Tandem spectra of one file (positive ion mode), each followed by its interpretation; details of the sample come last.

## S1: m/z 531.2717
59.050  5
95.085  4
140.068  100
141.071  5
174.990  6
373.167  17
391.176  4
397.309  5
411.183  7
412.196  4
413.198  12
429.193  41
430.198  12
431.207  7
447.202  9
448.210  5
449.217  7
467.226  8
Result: Not annotated. Retention time: 299 s.

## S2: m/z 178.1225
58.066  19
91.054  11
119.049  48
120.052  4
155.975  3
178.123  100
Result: The ion is C11H16NO+. Likely class: Benzene and substituted derivatives. Retention time: 304 s.
Chance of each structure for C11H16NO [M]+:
  (3-formylphenyl)methyl-trimethylazanium, C[N+](C)(C)Cc1cccc(C=O)c1: 0.34
  (2-formylphenyl)methyl-trimethylazanium, C[N+](C)(C)Cc1ccccc1C=O: 0.27
  trimethyl(phenacyl)azanium, C[N+](C)(C)CC(=O)c1ccccc1: 0.16
  (4-formylphenyl)methyl-trimethylazanium, C[N+](C)(C)Cc1ccc(C=O)cc1: 0.04
  not listed: 0.19
Fragment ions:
  178.123 = C11H16NO+ (precursor)
  119.049 = C8H7O+
  91.054 = C7H7+
  58.066 = C3H8N+

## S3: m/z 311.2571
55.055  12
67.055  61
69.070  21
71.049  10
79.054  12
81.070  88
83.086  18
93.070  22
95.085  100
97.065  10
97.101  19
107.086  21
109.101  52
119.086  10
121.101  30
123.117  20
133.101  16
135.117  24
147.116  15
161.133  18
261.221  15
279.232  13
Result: The ion is C19H35O3+. Likely class: Fatty Acyls. Retention time: 292 s.
Fragment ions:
  279.232 = C18H31O2+
  261.221 = C18H29O+
  161.133 = C12H17+
  147.116 = C11H15+
  135.117 = C10H15+
  133.101 = C10H13+
  123.117 = C9H15+
  121.101 = C9H13+
  119.086 = C9H11+
  109.101 = C8H13+
  107.086 = C8H11+
  97.101 = C7H13+
  97.065 = C6H9O+
  95.085 = C7H11+
  93.070 = C7H9+
  83.086 = C6H11+
  81.070 = C6H9+
  79.054 = C6H7+
  71.049 = C4H7O+
  69.070 = C5H9+
  67.055 = C5H7+
  55.055 = C4H7+

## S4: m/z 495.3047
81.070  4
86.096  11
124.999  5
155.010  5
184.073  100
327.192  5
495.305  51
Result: Not annotated. Retention time: 304 s.

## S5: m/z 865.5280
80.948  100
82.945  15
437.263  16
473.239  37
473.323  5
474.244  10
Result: Unassigned. Retention time: 297 s.

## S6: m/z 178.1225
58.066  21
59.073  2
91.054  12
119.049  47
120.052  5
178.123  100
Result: The ion is C11H16NO+. Likely class: Benzene and substituted derivatives. Retention time: 294 s.
Chance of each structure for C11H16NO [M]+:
  (3-formylphenyl)methyl-trimethylazanium, C[N+](C)(C)Cc1cccc(C=O)c1: 0.34
  (2-formylphenyl)methyl-trimethylazanium, C[N+](C)(C)Cc1ccccc1C=O: 0.27
  trimethyl(phenacyl)azanium, C[N+](C)(C)CC(=O)c1ccccc1: 0.16
  (4-formylphenyl)methyl-trimethylazanium, C[N+](C)(C)Cc1ccc(C=O)cc1: 0.04
  not listed: 0.19
Fragment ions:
  178.123 = C11H16NO+ (precursor)
  119.049 = C8H7O+
  91.054 = C7H7+
  58.066 = C3H8N+

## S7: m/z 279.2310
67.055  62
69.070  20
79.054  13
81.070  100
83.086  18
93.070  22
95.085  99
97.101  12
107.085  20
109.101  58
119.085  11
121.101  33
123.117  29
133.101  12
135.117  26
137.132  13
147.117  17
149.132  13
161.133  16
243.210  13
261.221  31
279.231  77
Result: The ion is C18H31O2+. Likely class: Fatty Acyls. Retention time: 308 s.
Fragment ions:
  279.231 = C18H31O2+ (precursor)
  261.221 = C18H29O+
  243.210 = C18H27+
  161.133 = C12H17+
  149.132 = C11H17+
  147.117 = C11H15+
  137.132 = C10H17+
  135.117 = C10H15+
  133.101 = C10H13+
  123.117 = C9H15+
  121.101 = C9H13+
  119.085 = C9H11+
  109.101 = C8H13+
  107.085 = C8H11+
  97.101 = C7H13+
  95.085 = C7H11+
  93.070 = C7H9+
  83.086 = C6H11+
  81.070 = C6H9+
  79.054 = C6H7+
  69.070 = C5H9+
  67.055 = C5H7+

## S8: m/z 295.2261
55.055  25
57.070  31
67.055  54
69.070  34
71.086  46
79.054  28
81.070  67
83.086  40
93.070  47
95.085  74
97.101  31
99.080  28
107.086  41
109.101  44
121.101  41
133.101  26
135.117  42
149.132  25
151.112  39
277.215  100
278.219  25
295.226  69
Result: The ion is C18H31O3+. Retention time: 302 s.
Fragment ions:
  295.226 = C18H31O3+ (precursor)
  277.215 = C18H29O2+
  151.112 = C10H15O+
  149.132 = C11H17+
  135.117 = C10H15+
  133.101 = C10H13+
  121.101 = C9H13+
  109.101 = C8H13+
  107.086 = C8H11+
  99.080 = C6H11O+
  97.101 = C7H13+
  95.085 = C7H11+
  93.070 = C7H9+
  83.086 = C6H11+
  81.070 = C6H9+
  79.054 = C6H7+
  71.086 = C5H11+
  69.070 = C5H9+
  67.055 = C5H7+
  57.070 = C4H9+
  55.055 = C4H7+

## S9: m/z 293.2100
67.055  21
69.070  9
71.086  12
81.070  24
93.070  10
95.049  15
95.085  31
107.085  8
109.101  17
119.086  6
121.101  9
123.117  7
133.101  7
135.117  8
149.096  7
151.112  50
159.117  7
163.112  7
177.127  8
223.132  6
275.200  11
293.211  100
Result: The ion is C18H29O3+. Likely class: Fatty Acyls. Retention time: 304 s.
Fragment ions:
  293.211 = C18H29O3+ (precursor)
  275.200 = C18H27O2+
  223.132 = C13H19O3+
  177.127 = C12H17O+
  163.112 = C11H15O+
  159.117 = C12H15+
  151.112 = C10H15O+
  149.096 = C10H13O+
  135.117 = C10H15+
  133.101 = C10H13+
  123.117 = C9H15+
  121.101 = C9H13+
  119.086 = C9H11+
  109.101 = C8H13+
  107.085 = C8H11+
  95.085 = C7H11+
  95.049 = C6H7O+
  93.070 = C7H9+
  81.070 = C6H9+
  71.086 = C5H11+
  69.070 = C5H9+
  67.055 = C5H7+

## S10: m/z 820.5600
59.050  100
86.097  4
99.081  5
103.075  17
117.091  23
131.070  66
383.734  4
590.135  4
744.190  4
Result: No annotation. Retention time: 292 s.

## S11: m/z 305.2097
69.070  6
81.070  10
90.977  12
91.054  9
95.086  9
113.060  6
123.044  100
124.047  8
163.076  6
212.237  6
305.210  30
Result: The ion is C19H29O3+. Likely class: Phenols. Retention time: 294 s.
Fragment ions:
  305.210 = C19H29O3+ (precursor)
  163.076 = C10H11O2+
  123.044 = C7H7O2+
  113.060 = C6H9O2+
  95.086 = C7H11+
  91.054 = C7H7+
  81.070 = C6H9+
  69.070 = C5H9+

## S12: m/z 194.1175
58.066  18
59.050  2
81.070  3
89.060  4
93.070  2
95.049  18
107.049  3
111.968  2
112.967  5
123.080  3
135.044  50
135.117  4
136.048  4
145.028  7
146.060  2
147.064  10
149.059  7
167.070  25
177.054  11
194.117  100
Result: The ion is C11H16NO2+. Retention time: 300 s.
Fragment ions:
  194.117 = C11H16NO2+ (precursor)
  149.059 = C9H9O2+
  146.060 = C9H8NO+
  135.117 = C10H15+
  135.044 = C8H7O2+
  123.080 = C8H11O+
  107.049 = C7H7O+
  95.049 = C6H7O+
  93.070 = C7H9+
  81.070 = C6H9+
  59.050 = C3H7O+
  58.066 = C3H8N+

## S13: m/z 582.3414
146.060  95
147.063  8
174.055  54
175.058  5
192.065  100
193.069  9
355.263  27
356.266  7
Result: Ion C34H48NO7+, likely [M+H]+ of C34H47NO7; structure open. Likely class: Steroids and steroid derivatives. Retention time: 299 s.
Chance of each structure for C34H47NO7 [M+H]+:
  CC(CCC(=O)O)C1CCC2C3C(O)CC4CC(OC(=O)CC5C(=O)Nc6ccccc65)CCC4(C)C3CC(O)C12C (in silico): 0.17
  not listed: 0.83
Fragment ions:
  355.263 = C24H35O2+
  192.065 = C10H10NO3+
  174.055 = C10H8NO2+
  146.060 = C9H8NO+

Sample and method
Sample origin: Mus musculus
Instrument: Q Exactive
Study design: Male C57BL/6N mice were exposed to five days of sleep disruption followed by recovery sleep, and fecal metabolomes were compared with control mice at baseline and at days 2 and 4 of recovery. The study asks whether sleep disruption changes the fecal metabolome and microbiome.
Sample metadata: strain: C57BL/6N; method: C18 UHPLC, Q Exactive, positive mode; material: feces
Dataset: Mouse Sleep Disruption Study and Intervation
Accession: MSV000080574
